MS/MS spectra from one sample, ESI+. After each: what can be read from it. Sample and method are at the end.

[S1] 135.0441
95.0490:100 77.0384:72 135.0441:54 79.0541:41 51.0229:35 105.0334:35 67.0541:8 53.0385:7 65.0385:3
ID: Composition C8H7O2+; not identified further. Elutes at 11.2 min.
Assigned peaks: 51.0229: C4H3+ (C4H4O2 lost); 53.0385: C4H5+ (C4H2O2 lost); 77.0384: C6H5+ (C2H2O2 lost); 79.0541: C6H7+ (C2O2 lost); 105.0334: C7H5O+ (CH2O lost); 135.0441: precursor

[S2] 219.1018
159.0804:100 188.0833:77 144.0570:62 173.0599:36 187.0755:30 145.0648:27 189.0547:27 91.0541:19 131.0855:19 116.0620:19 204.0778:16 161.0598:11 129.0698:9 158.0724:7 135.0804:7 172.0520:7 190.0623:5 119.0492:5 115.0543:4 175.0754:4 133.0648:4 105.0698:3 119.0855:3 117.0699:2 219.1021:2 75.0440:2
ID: Composition C13H15O3+; not identified further. Elutes at 11.2 min.
Assigned peaks: 91.0541: C7H7+; 116.0620: C9H8+•; 119.0492: C8H7O+; 129.0698: C10H9+ (C3H6O3 lost); 131.0855: C10H11+ (C3H4O3 lost); 135.0804: C9H11O+ (C4H4O2 lost); 144.0570: C10H8O+•; 145.0648: C10H9O+ (C3H6O2 lost); 159.0804: C11H11O+ (C2H4O2 lost); 161.0598: C10H9O2+ (C3H6O lost); 173.0599: C11H9O2+ (C2H6O lost); 187.0755: C12H11O2+ (CH4O lost); 188.0833: C12H12O2+•; 189.0547: C11H9O3+ (C2H6 lost); 204.0778: C12H12O3+•; 219.1021: precursor

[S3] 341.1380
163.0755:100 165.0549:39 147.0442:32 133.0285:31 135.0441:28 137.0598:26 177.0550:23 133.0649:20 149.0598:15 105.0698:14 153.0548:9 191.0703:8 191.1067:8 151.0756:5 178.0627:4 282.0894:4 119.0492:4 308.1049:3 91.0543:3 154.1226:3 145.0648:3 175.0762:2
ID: Composition C20H21O5+; not identified further. Elutes at 11.3 min.
Chance of each structure for C20H20O5 [M+H]+: Futoenone, COC1=CC23CC(CC(c4ccc5c(c4)OCO5)C2C)OC3=CC1=O: 0.06; Burchellin, C=CCC12C=C(OC)C(=O)C=C1OC(c1ccc3c(c1)OCO3)C2C: 0.04; C=CCC12C(=O)C=C(OC)C(=O)C1C(c1ccc3c(c1)OCO3)C2C: 0.03; other: 0.87
Assigned peaks: 105.0698: C8H9+; 133.0285: C8H5O2+; 133.0649: C9H9O+; 135.0441: C8H7O2+; 137.0598: C8H9O2+; 147.0442: C9H7O2+; 149.0598: C9H9O2+; 151.0756: C9H11O2+; 153.0548: C8H9O3+; 163.0755: C10H11O2+; 165.0549: C9H9O3+; 177.0550: C10H9O3+; 191.0703: C11H11O3+; 191.1067: C12H15O2+

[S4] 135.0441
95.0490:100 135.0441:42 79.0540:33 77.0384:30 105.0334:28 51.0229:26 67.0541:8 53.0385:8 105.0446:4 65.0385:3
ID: Composition C8H7O2+; not identified further. Elutes at 11.4 min.
Assigned peaks: 51.0229: C4H3+ (C4H4O2 lost); 53.0385: C4H5+ (C4H2O2 lost); 77.0384: C6H5+ (C2H2O2 lost); 79.0540: C6H7+ (C2O2 lost); 105.0334: C7H5O+ (CH2O lost); 135.0441: precursor

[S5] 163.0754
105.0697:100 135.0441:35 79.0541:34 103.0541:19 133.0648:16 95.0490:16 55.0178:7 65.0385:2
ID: Composition C10H11O2+; not identified further. Elutes at 11.4 min.
Assigned peaks: 55.0178: C3H3O+; 79.0541: C6H7+ (C4H4O2 lost); 95.0490: C6H7O+ (C4H4O lost); 103.0541: C8H7+ (C2H4O2 lost); 105.0697: C8H9+ (C2H2O2 lost); 133.0648: C9H9O+ (CH2O lost); 135.0441: C8H7O2+ (C2H4 lost)

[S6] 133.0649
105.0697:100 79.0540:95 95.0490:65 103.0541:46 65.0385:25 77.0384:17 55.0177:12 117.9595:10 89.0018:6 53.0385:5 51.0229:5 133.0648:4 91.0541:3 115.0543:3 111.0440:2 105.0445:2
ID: Composition C9H9O+; not identified further. Possibly an in-source product of S5. Elutes at 11.4 min.
Assigned peaks: 51.0229: C4H3+ (C5H6O lost); 53.0385: C4H5+ (C5H4O lost); 55.0177: C3H3O+ (C6H6 lost); 65.0385: C5H5+ (C4H4O lost); 77.0384: C6H5+ (C3H4O lost); 79.0540: C6H7+ (C3H2O lost); 95.0490: C6H7O+ (C3H2 lost); 103.0541: C8H7+ (CH2O lost); 105.0697: C8H9+ (CO lost); 133.0648: precursor

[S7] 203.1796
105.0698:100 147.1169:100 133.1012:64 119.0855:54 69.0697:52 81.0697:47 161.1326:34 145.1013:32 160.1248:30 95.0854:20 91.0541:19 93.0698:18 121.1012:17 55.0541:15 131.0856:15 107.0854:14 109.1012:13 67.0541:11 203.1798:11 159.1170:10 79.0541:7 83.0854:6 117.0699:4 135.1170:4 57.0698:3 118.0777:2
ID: Composition C15H23+; not identified further. Elutes at 11.4 min.
Assigned peaks: 55.0541: C4H7+; 67.0541: C5H7+; 69.0697: C5H9+; 79.0541: C6H7+; 81.0697: C6H9+; 83.0854: C6H11+; 91.0541: C7H7+; 93.0698: C7H9+; 95.0854: C7H11+; 105.0698: C8H9+ (C7H14 lost); 107.0854: C8H11+ (C7H12 lost); 109.1012: C8H13+ (C7H10 lost); 117.0699: C9H9+ (C6H14 lost); 119.0855: C9H11+ (C6H12 lost); 121.1012: C9H13+ (C6H10 lost); 131.0856: C10H11+ (C5H12 lost); 133.1012: C10H13+ (C5H10 lost); 145.1013: C11H13+ (C4H10 lost); 147.1169: C11H15+ (C4H8 lost); 159.1170: C12H15+ (C3H8 lost); 160.1248: C12H16+•; 161.1326: C12H17+ (C3H6 lost); 203.1798: precursor

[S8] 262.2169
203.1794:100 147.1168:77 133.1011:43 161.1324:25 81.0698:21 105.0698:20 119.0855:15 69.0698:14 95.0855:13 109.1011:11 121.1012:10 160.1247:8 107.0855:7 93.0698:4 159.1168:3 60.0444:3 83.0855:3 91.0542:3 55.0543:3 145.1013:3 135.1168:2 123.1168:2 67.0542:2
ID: Composition C17H28NO+; not identified further. Elutes at 11.4 min.
Assigned peaks: 69.0698: C5H9+; 81.0698: C6H9+; 93.0698: C7H9+; 95.0855: C7H11+; 105.0698: C8H9+; 107.0855: C8H11+; 109.1011: C8H13+; 119.0855: C9H11+; 121.1012: C9H13+; 133.1011: C10H13+; 147.1168: C11H15+; 161.1324: C12H17+; 203.1794: C15H23+ (C2H5NO lost)

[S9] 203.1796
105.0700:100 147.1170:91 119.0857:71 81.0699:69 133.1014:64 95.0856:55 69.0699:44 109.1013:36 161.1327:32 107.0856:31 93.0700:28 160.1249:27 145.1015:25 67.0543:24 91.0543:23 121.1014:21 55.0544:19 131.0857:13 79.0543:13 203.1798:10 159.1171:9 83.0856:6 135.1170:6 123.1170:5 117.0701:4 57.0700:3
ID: Composition C15H23+; not identified further. Elutes at 11.5 min.
Assigned peaks: 55.0544: C4H7+; 67.0543: C5H7+; 69.0699: C5H9+; 79.0543: C6H7+; 81.0699: C6H9+; 83.0856: C6H11+; 91.0543: C7H7+; 93.0700: C7H9+; 95.0856: C7H11+; 105.0700: C8H9+ (C7H14 lost); 107.0856: C8H11+ (C7H12 lost); 109.1013: C8H13+ (C7H10 lost); 117.0701: C9H9+ (C6H14 lost); 119.0857: C9H11+ (C6H12 lost); 121.1014: C9H13+ (C6H10 lost); 123.1170: C9H15+ (C6H8 lost); 131.0857: C10H11+ (C5H12 lost); 133.1014: C10H13+ (C5H10 lost); 135.1170: C10H15+ (C5H8 lost); 145.1015: C11H13+ (C4H10 lost); 147.1170: C11H15+ (C4H8 lost); 159.1171: C12H15+ (C3H8 lost); 160.1249: C12H16+•; 161.1327: C12H17+ (C3H6 lost); 203.1798: precursor

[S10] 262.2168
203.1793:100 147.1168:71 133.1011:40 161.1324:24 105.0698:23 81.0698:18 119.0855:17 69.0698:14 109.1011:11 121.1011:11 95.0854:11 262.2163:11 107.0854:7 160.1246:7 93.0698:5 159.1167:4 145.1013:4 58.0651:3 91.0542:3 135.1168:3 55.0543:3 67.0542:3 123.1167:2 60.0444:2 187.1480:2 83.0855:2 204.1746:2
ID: Composition C17H28NO+; not identified further. Elutes at 11.5 min.
Assigned peaks: 69.0698: C5H9+; 81.0698: C6H9+; 93.0698: C7H9+; 95.0854: C7H11+; 105.0698: C8H9+; 107.0854: C8H11+; 109.1011: C8H13+; 119.0855: C9H11+; 121.1011: C9H13+; 133.1011: C10H13+; 147.1168: C11H15+; 161.1324: C12H17+; 203.1793: C15H23+ (C2H5NO lost); 262.2163: precursor

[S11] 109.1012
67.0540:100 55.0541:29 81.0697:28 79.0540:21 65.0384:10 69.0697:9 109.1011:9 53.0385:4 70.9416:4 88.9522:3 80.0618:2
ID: Composition C8H13+; not identified further. Elutes at 11.5 min.
Assigned peaks: 53.0385: C4H5+ (C4H8 lost); 55.0541: C4H7+ (C4H6 lost); 65.0384: C5H5+ (C3H8 lost); 67.0540: C5H7+ (C3H6 lost); 69.0697: C5H9+ (C3H4 lost); 79.0540: C6H7+ (C2H6 lost); 81.0697: C6H9+ (C2H4 lost); 109.1011: precursor

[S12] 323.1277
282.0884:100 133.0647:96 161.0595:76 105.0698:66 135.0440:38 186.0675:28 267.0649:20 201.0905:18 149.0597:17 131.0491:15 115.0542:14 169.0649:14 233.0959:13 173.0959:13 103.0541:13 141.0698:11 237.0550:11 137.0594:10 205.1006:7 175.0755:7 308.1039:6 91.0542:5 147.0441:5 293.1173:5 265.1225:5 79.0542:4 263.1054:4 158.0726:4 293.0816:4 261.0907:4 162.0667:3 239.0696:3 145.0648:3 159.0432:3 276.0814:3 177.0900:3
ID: Composition C20H19O4+; not identified further. Elutes at 11.5 min.
Assigned peaks: 79.0542: C6H7+; 91.0542: C7H7+; 103.0541: C8H7+; 105.0698: C8H9+; 115.0542: C9H7+; 131.0491: C9H7O+; 133.0647: C9H9O+; 135.0440: C8H7O2+; 137.0594: C8H9O2+; 141.0698: C11H9+; 147.0441: C9H7O2+; 149.0597: C9H9O2+; 161.0595: C10H9O2+; 169.0649: C12H9O+; 173.0959: C12H13O+; 175.0755: C11H11O2+; 186.0675: C12H10O2+•; 201.0905: C13H13O2+; 205.1006: C16H13+; 233.0959: C17H13O+ (C3H6O3 lost); 237.0550: C15H9O3+ (C5H10O lost); 261.0907: C18H13O2+ (C2H6O2 lost); 263.1054: C18H15O2+ (C2H4O2 lost); 265.1225: C18H17O2+ (C2H2O2 lost); 267.0649: C16H11O4+ (C4H8 lost); 282.0884: C17H14O4+•; 293.1173: C19H17O3+ (CH2O lost)

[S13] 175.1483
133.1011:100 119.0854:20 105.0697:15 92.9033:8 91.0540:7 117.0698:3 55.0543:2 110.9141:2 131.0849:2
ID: Composition C13H19+; not identified further. Elutes at 11.5 min.
Assigned peaks: 91.0540: C7H7+ (C6H12 lost); 105.0697: C8H9+ (C5H10 lost); 119.0854: C9H11+ (C4H8 lost); 133.1011: C10H13+ (C3H6 lost)

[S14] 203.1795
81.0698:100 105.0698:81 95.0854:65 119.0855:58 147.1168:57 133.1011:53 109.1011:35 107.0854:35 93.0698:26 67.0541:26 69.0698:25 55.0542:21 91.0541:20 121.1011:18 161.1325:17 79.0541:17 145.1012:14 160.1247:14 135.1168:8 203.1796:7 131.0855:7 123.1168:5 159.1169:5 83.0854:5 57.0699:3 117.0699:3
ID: Composition C15H23+; not identified further. Elutes at 11.5 min.
Assigned peaks: 55.0542: C4H7+; 67.0541: C5H7+; 69.0698: C5H9+; 79.0541: C6H7+; 81.0698: C6H9+; 83.0854: C6H11+; 91.0541: C7H7+; 93.0698: C7H9+; 95.0854: C7H11+; 105.0698: C8H9+ (C7H14 lost); 107.0854: C8H11+ (C7H12 lost); 109.1011: C8H13+ (C7H10 lost); 119.0855: C9H11+ (C6H12 lost); 121.1011: C9H13+ (C6H10 lost); 123.1168: C9H15+ (C6H8 lost); 131.0855: C10H11+ (C5H12 lost); 133.1011: C10H13+ (C5H10 lost); 135.1168: C10H15+ (C5H8 lost); 145.1012: C11H13+ (C4H10 lost); 147.1168: C11H15+ (C4H8 lost); 159.1169: C12H15+ (C3H8 lost); 160.1247: C12H16+•; 161.1325: C12H17+ (C3H6 lost); 203.1796: precursor

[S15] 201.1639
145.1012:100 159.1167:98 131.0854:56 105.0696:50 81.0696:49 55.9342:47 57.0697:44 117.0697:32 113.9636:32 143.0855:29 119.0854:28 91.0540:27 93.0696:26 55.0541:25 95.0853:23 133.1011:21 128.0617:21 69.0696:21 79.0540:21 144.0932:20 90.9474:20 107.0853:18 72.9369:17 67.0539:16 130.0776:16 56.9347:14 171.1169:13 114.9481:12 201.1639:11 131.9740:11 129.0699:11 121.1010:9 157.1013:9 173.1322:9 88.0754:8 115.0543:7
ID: Composition C15H21+; not identified further. Elutes at 11.5 min.
Assigned peaks: 55.0541: C4H7+; 57.0697: C4H9+; 67.0539: C5H7+; 69.0696: C5H9+; 79.0540: C6H7+; 81.0696: C6H9+; 91.0540: C7H7+; 93.0696: C7H9+; 95.0853: C7H11+; 105.0696: C8H9+ (C7H12 lost); 107.0853: C8H11+ (C7H10 lost); 115.0543: C9H7+ (C6H14 lost); 117.0697: C9H9+ (C6H12 lost); 119.0854: C9H11+ (C6H10 lost); 121.1010: C9H13+ (C6H8 lost); 129.0699: C10H9+ (C5H12 lost); 130.0776: C10H10+•; 131.0854: C10H11+ (C5H10 lost); 133.1011: C10H13+ (C5H8 lost); 143.0855: C11H11+ (C4H10 lost); 144.0932: C11H12+•; 145.1012: C11H13+ (C4H8 lost); 157.1013: C12H13+ (C3H8 lost); 159.1167: C12H15+ (C3H6 lost); 171.1169: C13H15+ (C2H6 lost); 173.1322: C13H17+ (C2H4 lost); 201.1639: precursor

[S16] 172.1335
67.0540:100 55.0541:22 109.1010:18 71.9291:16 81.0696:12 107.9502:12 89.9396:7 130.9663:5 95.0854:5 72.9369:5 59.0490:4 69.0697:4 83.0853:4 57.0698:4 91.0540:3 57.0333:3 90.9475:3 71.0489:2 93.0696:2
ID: Composition C9H18NO2+; not identified further. May be an in-source fragment. Elutes at 11.6 min.
Assigned peaks: 55.0541: C4H7+; 59.0490: C3H7O+; 67.0540: C5H7+; 69.0697: C5H9+; 81.0696: C6H9+ (C3H9NO2 lost); 95.0854: C7H11+ (C2H7NO2 lost); 109.1010: C8H13+ (CH5NO2 lost)

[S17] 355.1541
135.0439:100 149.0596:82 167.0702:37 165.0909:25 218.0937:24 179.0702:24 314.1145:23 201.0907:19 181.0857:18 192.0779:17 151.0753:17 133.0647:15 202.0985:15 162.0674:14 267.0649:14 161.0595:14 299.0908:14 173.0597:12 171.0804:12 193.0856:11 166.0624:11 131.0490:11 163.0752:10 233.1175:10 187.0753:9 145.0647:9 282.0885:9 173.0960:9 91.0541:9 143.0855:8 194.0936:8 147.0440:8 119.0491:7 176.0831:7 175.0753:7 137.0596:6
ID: Composition C21H23O5+; not identified further. Elutes at 11.6 min.
Assigned peaks: 91.0541: C7H7+; 119.0491: C8H7O+; 131.0490: C9H7O+; 133.0647: C9H9O+; 135.0439: C8H7O2+; 137.0596: C8H9O2+; 143.0855: C11H11+; 145.0647: C10H9O+; 147.0440: C9H7O2+; 149.0596: C9H9O2+; 151.0753: C9H11O2+; 161.0595: C10H9O2+; 162.0674: C10H10O2+•; 163.0752: C10H11O2+; 165.0909: C10H13O2+; 166.0624: C9H10O3+•; 167.0702: C9H11O3+; 171.0804: C12H11O+; 173.0597: C11H9O2+; 173.0960: C12H13O+; 175.0753: C11H11O2+; 179.0702: C10H11O3+; 181.0857: C10H13O3+; 187.0753: C12H11O2+; 192.0779: C11H12O3+•; 193.0856: C11H13O3+; 201.0907: C13H13O2+; 202.0985: C13H14O2+•; 218.0937: C13H14O3+•; 233.1175: C14H17O3+; 267.0649: C16H11O4+ (C5H12O lost); 299.0908: C17H15O5+ (C4H8 lost); 314.1145: C18H18O5+•

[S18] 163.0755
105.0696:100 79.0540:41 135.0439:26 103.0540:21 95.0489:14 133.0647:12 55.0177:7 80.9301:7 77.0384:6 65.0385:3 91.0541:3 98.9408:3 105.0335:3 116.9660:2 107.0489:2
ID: Composition C10H11O2+; not identified further. May be an in-source fragment. Elutes at 11.6 min.
Assigned peaks: 55.0177: C3H3O+; 77.0384: C6H5+ (C4H6O2 lost); 79.0540: C6H7+ (C4H4O2 lost); 95.0489: C6H7O+ (C4H4O lost); 103.0540: C8H7+ (C2H4O2 lost); 105.0696: C8H9+ (C2H2O2 lost); 133.0647: C9H9O+ (CH2O lost); 135.0439: C8H7O2+ (C2H4 lost)

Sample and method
Sample origin: Piper
MS platform: Orbitrap ID-X
Preparation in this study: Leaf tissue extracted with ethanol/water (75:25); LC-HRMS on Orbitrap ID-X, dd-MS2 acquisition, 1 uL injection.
Material: leaf
Method: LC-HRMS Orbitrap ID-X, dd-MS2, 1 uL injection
Extract: ethanol/water 75:25
Data set: Piper Plants LC-HRMS Screening
